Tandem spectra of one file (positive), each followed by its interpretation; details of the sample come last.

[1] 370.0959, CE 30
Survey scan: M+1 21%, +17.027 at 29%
69.034 69 C4H5O+
97.028 340 C5H5O2+
98.032 114
127.039 61 C6H7O3+
146.060 999 C9H8NO+
174.055 512 C10H8NO2+ (C6H12O5S lost)
176.042 62
192.066 374 C10H10NO3+ (C6H10O4S lost)
207.065 122 C11H11O4+ (C5H9NO3S lost)
208.069 198
Assignment: Ion C16H20NO7S+, likely [M+H]+ of C16H19NO7S; structure open. tR 124 s.

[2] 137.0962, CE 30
67.054 81 C5H7+ (C4H6O lost)
81.070 34 C6H9+ (C3H4O lost)
91.054 75 C7H7+ (C2H6O lost)
93.070 56 C7H9+ (C2H4O lost)
105.034 42
109.101 201 C8H13+ (CO lost)
119.086 66 C9H11+ (H2O lost)
122.036 136
122.073 295 C8H10O+•
137.096 999 C9H13O+ precursor
Assignment: Ion C9H13O+, likely [M+H]+ of C9H12O; structure open. tR 125 s.
Candidates for C9H12O [M+H]+, with the chance of each: Mesitol, Cc1cc(C)c(O)c(C)c1, p=0.23; 2,4,4-trimethylcyclohexa-2,5-dien-1-one, CC1=CC(C)(C)C=CC1=O, p=0.20; 2,3,6-Trimethylphenol, Cc1ccc(C)c(O)c1C, p=0.06; 3,4,5-trimethylphenol, Cc1cc(O)cc(C)c1C, p=0.05; 2,3,5-trimethylphenol, Cc1cc(C)c(C)c(O)c1, p=0.04; something else, p=0.42

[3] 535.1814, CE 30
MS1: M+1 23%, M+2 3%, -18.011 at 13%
69.034 34
145.029 154 C9H5O2+
177.055 999 C10H9O3+
179.070 30
201.055 49 C12H9O3+
325.107 40 C19H17O5+
339.107 47 C16H19O8+ (C10H12O4 lost)
355.118 40
Assignment: Ion formula C26H31O12+; adduct and structure open. tR 125 s.

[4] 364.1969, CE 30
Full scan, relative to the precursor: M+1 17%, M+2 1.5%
71.049 265 C4H7O+
85.029 50 C4H5O2+
107.086 172 C8H11+
115.076 392 C6H11O2+
121.101 140 C9H13+
139.112 296 C9H15O+
149.096 54 C10H13O+
167.107 999 C10H15O2+ (C6H15NO6 lost)
180.087 51 C6H14NO5+ (C10H16O3 lost)
185.118 512 C10H17O3+ (C6H13NO5 lost)
Assignment: Ion C16H30NO8+, likely [M+NH4]+ of C16H26O8; structure open. tR 127 s.

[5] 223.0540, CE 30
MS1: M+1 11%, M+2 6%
83.049 47 C5H7O+ (C5H4N2OS lost)
144.068 213 C9H8N2+•
146.060 70 C9H8NO+ (CH3NOS lost)
159.117 53
163.112 67
171.055 90 C10H7N2O+ (H4OS lost)
177.048 999 C9H9N2S+ (CH2O2 lost)
205.043 414 C10H9N2OS+ (H2O lost)
205.122 34
223.054 394 C10H11N2O2S+ precursor
Assignment: Ion C10H11N2O2S+, likely [M+H]+ of C10H10N2O2S; structure open. tR 131 s.

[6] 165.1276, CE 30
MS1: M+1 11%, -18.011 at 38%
81.070 873 C6H9+ (C5H8O lost)
85.065 152 C5H9O+ (C6H8 lost)
93.070 58 C7H9+ (C4H8O lost)
95.086 73 C7H11+ (C4H6O lost)
107.086 999 C8H11+ (C3H6O lost)
109.065 79 C7H9O+ (C4H8 lost)
121.101 76 C9H13+ (C2H4O lost)
123.117 171 C9H15+ (C2H2O lost)
147.117 94 C11H15+ (H2O lost)
165.128 379 C11H17O+ precursor
Assignment: Ion formula C11H17O+; adduct and structure open. tR 133 s.

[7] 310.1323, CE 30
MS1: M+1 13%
82.065 251 C5H8N+
85.029 548 C4H5O2+
87.026 109 C4H7S+
97.029 121 C5H5O2+
100.076 999 C5H10NO+
127.039 121 C6H7O3+ (C6H17NO3S lost)
130.069 92 C6H12NS+ (C6H12O6 lost)
131.107 131 C7H15O2+ (C5H9NO4S lost)
145.049 115 C6H9O4+ (C6H15NO2S lost)
148.079 557 C6H14NOS+ (C6H10O5 lost)
Assignment: Ion C12H24NO6S+, likely [M+H]+ of C12H23NO6S; structure open. tR 136 s.

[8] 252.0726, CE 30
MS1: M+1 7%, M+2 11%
61.011 34
83.049 40 C5H7O+ (C4H11NO2S2 lost)
87.026 66 C4H7S+ (C5H11NO3S lost)
103.058 402 C5H11S+ (C4H7NO3S lost)
131.053 999 C6H11OS+ (C3H7NO2S lost)
136.062 32
204.069 51 C8H14NO3S+ (CH4S lost)
Assignment: Ion formula C9H18NO3S2+; adduct and structure open. Class: Carboxylic acids and derivatives. tR 137 s.

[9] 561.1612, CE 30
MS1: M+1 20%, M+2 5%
97.029 43 C5H5O2+
119.049 43 C8H7O+
127.039 42 C6H7O3+
133.028 59 C8H5O2+
147.044 62 C9H7O2+
161.023 170 C9H5O3+
175.039 302 C10H7O3+
193.050 659 C10H9O4+
207.065 999 C11H11O4+
225.076 40
Assignment: Ion formula C27H29O13+; adduct and structure open. tR 137 s.

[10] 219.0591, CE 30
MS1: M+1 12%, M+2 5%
160.076 31
171.055 34
178.032 43 C9H8NOS+ (C2H3N lost)
179.040 448 C9H9NOS+•
185.071 63 C11H9N2O+ (H2S lost)
186.079 999 C11H10N2O+•
192.048 38
219.060 335 C11H11N2OS+ precursor
Assignment: Ion formula C11H11N2OS+; adduct and structure open. tR 140 s.

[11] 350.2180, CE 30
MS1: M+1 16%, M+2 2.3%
93.070 231 C7H9+
97.065 126 C6H9O+
107.086 296 C8H11+
109.101 270 C8H13+
135.117 999 C10H15+
153.128 623 C10H17O+ (C6H15NO6 lost)
160.076 754 C10H10NO+ (C6H22O6 lost)
171.138 719 C10H19O2+ (C6H13NO5 lost)
173.071 176
174.075 255
Assignment: Ion formula C16H32NO7+; adduct and structure open. tR 140 s.

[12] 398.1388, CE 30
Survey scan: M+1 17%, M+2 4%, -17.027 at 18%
85.029 50 C4H5O2+
179.040 75
186.079 189 C11H10N2O+•
192.048 47 C10H10NOS+
219.059 999 C11H11N2OS+ (C6H13NO5 lost)
Assignment: Ion C17H24N3O6S+, likely [M+NH4]+ of C17H20N2O6S; structure open. tR 141 s.

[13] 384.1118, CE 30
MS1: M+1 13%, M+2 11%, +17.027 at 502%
160.076 999 C10H10NO+
Assignment: Ion C17H22NO7S+, likely [M+H]+ of C17H21NO7S; structure open. tR 143 s.

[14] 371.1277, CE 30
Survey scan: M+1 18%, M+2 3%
85.029 68 C4H5O2+
130.065 999 C9H8N+
172.076 50 C11H10NO+ (C5H13NO5S lost)
192.048 301 C10H10NOS+ (C6H13NO5 lost)
292.118 32
320.113 36
Assignment: Ion C16H23N2O6S+, likely [M+NH4]+ of C16H19NO6S; structure open. Class: Nucleoside and nucleotide analogues. tR 144 s.
Candidates for C16H19NO6S [M+NH4]+, with the chance of each: O=C(S)Cc1cn(C2OC(CO)C(O)C(O)C2O)c2ccccc12 (in silico), p=0.16; O=C(Cc1c[nH]c2ccccc12)SC1OC(CO)C(O)C(O)C1O, p=0.11; something else, p=0.73

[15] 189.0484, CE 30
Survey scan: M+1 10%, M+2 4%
130.065 113 C9H8N+ (CHNS lost)
148.022 70 C8H6NS+ (C2H3N lost)
149.030 266 C8H7NS+•
155.061 181 C10H7N2+ (H2S lost)
156.068 461 C10H8N2+•
162.037 999 C9H8NS+ (HCN lost)
165.022 45
189.048 818 C10H9N2S+ precursor
Assignment: Ion formula C10H9N2S+; adduct and structure open. tR 144 s.

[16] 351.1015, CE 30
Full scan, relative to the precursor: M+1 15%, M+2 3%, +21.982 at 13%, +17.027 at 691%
85.029 45 C4H5O2+
149.030 40
155.060 33
156.068 75
161.079 38
162.037 258 C9H8NS+ (C7H11NO5 lost)
189.048 999 C10H9N2S+ (C6H10O5 lost)
207.065 35
231.059 55 C12H11N2OS+ (C4H8O4 lost)
351.101 42 C16H19N2O5S+ precursor
Assignment: Ion C16H19N2O5S+, likely [M+H]+ of C16H18N2O5S; structure open. tR 144 s.

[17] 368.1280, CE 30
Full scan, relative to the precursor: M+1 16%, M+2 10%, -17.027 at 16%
85.029 81 C4H5O2+
145.050 31
156.068 34
162.037 150 C9H8NS+
189.048 999 C10H9N2S+ (C6H13NO5 lost)
Assignment: Ion formula C16H22N3O5S+; adduct and structure open. tR 146 s.

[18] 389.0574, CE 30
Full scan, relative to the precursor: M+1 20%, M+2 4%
60.906 52
119.052 61 C5H11OS+
147.048 427 C6H11O2S+
165.058 73 C6H13O3S+
192.065 80 C10H10NO3+ (C6H8KNO2S lost)
284.931 55
332.255 62
389.056 999 C16H18KN2O5S+ precursor
Assignment: Ion C16H18KN2O5S+, likely [M+K]+ of C16H18N2O5S; structure open. This ion alone may not settle the call. tR 146 s.

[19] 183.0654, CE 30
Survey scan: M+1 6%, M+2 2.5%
79.054 212 C6H7+ (C3H4O4 lost)
95.049 361 C6H7O+ (C3H4O3 lost)
107.049 703 C7H7O+ (C2H4O3 lost)
123.044 600 C7H7O2+ (C2H4O2 lost)
124.052 729 C7H8O2+•
125.060 54 C7H9O2+ (C2H2O2 lost)
140.047 131 C7H8O3+•
151.039 999 C8H7O3+ (CH4O lost)
155.070 211 C8H11O3+ (CO lost)
183.065 416 C9H11O4+ precursor
Assignment: Ion formula C9H11O4+; adduct and structure open. tR 148 s.

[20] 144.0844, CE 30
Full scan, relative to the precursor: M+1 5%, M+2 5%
55.055 378 C4H7+ (C3H7NS lost)
61.011 32
63.027 999 C2H7S+ (C5H7N lost)
82.065 880 C5H8N+ (C2H6S lost)
144.084 772 C7H14NS+ precursor
Assignment: Ion C7H14NS+, likely [M]+ of C7H14NS; structure open. tR 149 s.
Candidates for C7H14NS [M]+, with the chance of each: C[S+](C)CCCCC#N (in silico), p=0.20; something else, p=0.80

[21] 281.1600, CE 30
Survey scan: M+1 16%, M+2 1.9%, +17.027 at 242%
57.070 681 C4H9+
63.044 507 C2H7O2+
69.070 61 C5H9+
83.086 75 C6H11+ (C6H14O7 lost)
85.029 212 C4H5O2+ (C8H20O5 lost)
97.029 60 C5H5O2+ (C7H20O5 lost)
119.107 999 C6H15O2+ (C6H10O5 lost)
127.039 81 C6H7O3+ (C6H18O4 lost)
165.090 130 C10H13O2+ (C2H12O5 lost)
221.118 32
Assignment: Ion C12H25O7+, likely [M+H]+ of C12H24O7; structure open. Class: Organooxygen compounds. tR 153 s.
Candidates for C12H24O7 [M+H]+, with the chance of each: 2-(2-butoxyethoxy)-6-(hydroxymethyl)oxane-3,4,5-triol, CCCCOCCOC1OC(CO)C(O)C(O)C1O (in silico), p=0.22; something else, p=0.78

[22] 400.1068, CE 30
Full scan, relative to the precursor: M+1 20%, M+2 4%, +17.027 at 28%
145.052 30
162.055 36
164.016 38
176.071 999 C10H10NO2+
204.066 285 C11H10NO3+ (C6H12O5S lost)
222.076 85 C11H12NO4+ (C6H10O4S lost)
Assignment: Best ion formula, uncertain: C17H22NO8S+. tR 153 s.

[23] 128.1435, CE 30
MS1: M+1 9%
55.055 178 C4H7+ (C4H11N lost)
83.086 495 C6H11+ (C2H7N lost)
128.144 999 C8H18N+ precursor
Assignment: Ion formula C8H18N+; adduct and structure open. Class: Organonitrogen compounds. tR 154 s.

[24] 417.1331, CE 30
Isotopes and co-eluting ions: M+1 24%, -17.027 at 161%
85.029 73 C4H5O2+
145.052 238 C9H7NO+•
146.060 164 C9H8NO+
164.017 401 C8H6NOS+
173.048 64
176.071 999 C10H10NO2+
178.032 72 C9H8NOS+
204.066 232 C11H10NO3+
207.035 110 C10H9NO2S+•
238.053 555 C11H12NO3S+ (C6H13NO5 lost)
Assignment: Ion C17H25N2O8S+, likely [M+NH4]+ of C17H21NO8S; structure open. tR 156 s.

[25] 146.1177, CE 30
55.055 248 C4H7+ (C3H9NO2 lost)
61.011 225
75.026 53
82.065 174 C5H8N+ (C2H8O2 lost)
86.097 999 C5H12N+ (C2H4O2 lost)
87.026 151
98.060 184 C5H8NO+ (C2H8O lost)
101.042 198
121.966 69
128.050 166
Assignment: Ion formula C7H16NO2+; adduct and structure open. Class: Carboxylic acids and derivatives. tR 157 s.

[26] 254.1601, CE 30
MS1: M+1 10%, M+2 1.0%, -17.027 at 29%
61.029 52 C2H5O2+ (C8H19NO4 lost)
69.034 61 C4H5O+ (C6H19NO5 lost)
85.029 999 C4H5O2+ (C6H19NO4 lost)
91.039 113 C3H7O3+ (C7H17NO3 lost)
97.029 189 C5H5O2+ (C5H19NO4 lost)
99.044 47 C5H7O2+ (C5H17NO4 lost)
109.029 97 C6H5O2+ (C4H19NO4 lost)
127.039 352 C6H7O3+ (C4H17NO3 lost)
145.050 782
163.060 219
Assignment: Ion C10H24NO6+, likely [M+NH4]+ of C10H20O6; structure open. tR 161 s.
Candidates for C10H20O6 [M+NH4]+, with the chance of each: Butyl-a-glucopyranoside, CCCCOC1OC(CO)C(O)C(O)C1O, p=0.29; 2-butan-2-yloxy-6-(hydroxymethyl)oxane-3,4,5-triol, CCC(C)OC1OC(CO)C(O)C(O)C1O, p=0.09; 2-(hydroxymethyl)-6-(2-methylpropoxy)oxane-3,4,5-triol, CC(C)COC1OC(CO)C(O)C(O)C1O, p=0.07; n-butyl-beta-d-fructopyranoside, CCCCOC1(CO)OCC(O)C(O)C1O, p=0.03; something else, p=0.52

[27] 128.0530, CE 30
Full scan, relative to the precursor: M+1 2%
53.039 22
58.995 65 C2H3S+ (C4H7N lost)
61.011 94 C2H5S+ (C4H5N lost)
67.055 76 C5H7+ (CH3NS lost)
75.026 38 C3H7S+ (C3H3N lost)
80.050 58 C5H6N+ (CH4S lost)
82.065 40 C5H8N+ (CH2S lost)
86.006 424 C3H4NS+ (C3H6 lost)
101.042 563 C5H9S+ (HCN lost)
128.053 999 C6H10NS+ precursor
Assignment: Ion formula C6H10NS+; adduct and structure open. tR 163 s.

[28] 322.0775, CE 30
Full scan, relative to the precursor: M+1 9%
95.013 95 C5H3O2+
125.096 166 C8H13O+ (C3H3NO9 lost)
129.037 87
141.019 75 C6H5O4+ (C5H11NO6 lost)
143.034 160 C6H7O4+ (C5H9NO6 lost)
146.060 999
159.029 146 C6H7O5+ (C5H9NO5 lost)
287.040 797 C11H11O9+ (H2O + NH3 lost)
305.051 73 C11H13O10+ (NH3 lost)
322.077 372 C11H16NO10+ precursor
Assignment: Ion formula C11H16NO10+; adduct and structure open. tR 164 s.

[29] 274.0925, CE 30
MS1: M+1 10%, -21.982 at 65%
98.060 859 C5H8NO+ (C6H8O6 lost)
99.092 58
144.081 27
274.092 999 C11H16NO7+ precursor
Assignment: Ion formula C11H16NO7+; adduct and structure open. This ion alone may not settle the call. tR 166 s.

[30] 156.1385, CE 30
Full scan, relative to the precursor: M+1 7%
58.065 33
69.070 40 C5H9+ (C4H9NO lost)
83.086 116 C6H11+ (C3H7NO lost)
98.097 999 C6H12N+ (C3H6O lost)
111.081 86 C7H11O+ (C2H7N lost)
111.092 132
128.107 44 C7H14NO+ (C2H4 lost)
139.076 56
156.138 191 C9H18NO+ precursor
Assignment: Ion formula C9H18NO+; adduct and structure open. tR 166 s.
Candidates for C9H17NO [M+H]+, with the chance of each: Triacetonamine, CC1(C)CC(=O)CC(C)(C)N1, p=0.16; something else, p=0.84

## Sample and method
Organism or sample type: Arabidopsis thaliana
Instrument: Thermo Q Exactive HF hybrid Orbitrap
Material: plant tissue
Method: HILIC amide, positive mode
Dataset: Arabidopsis Nit1 knockout metabolomics
Repository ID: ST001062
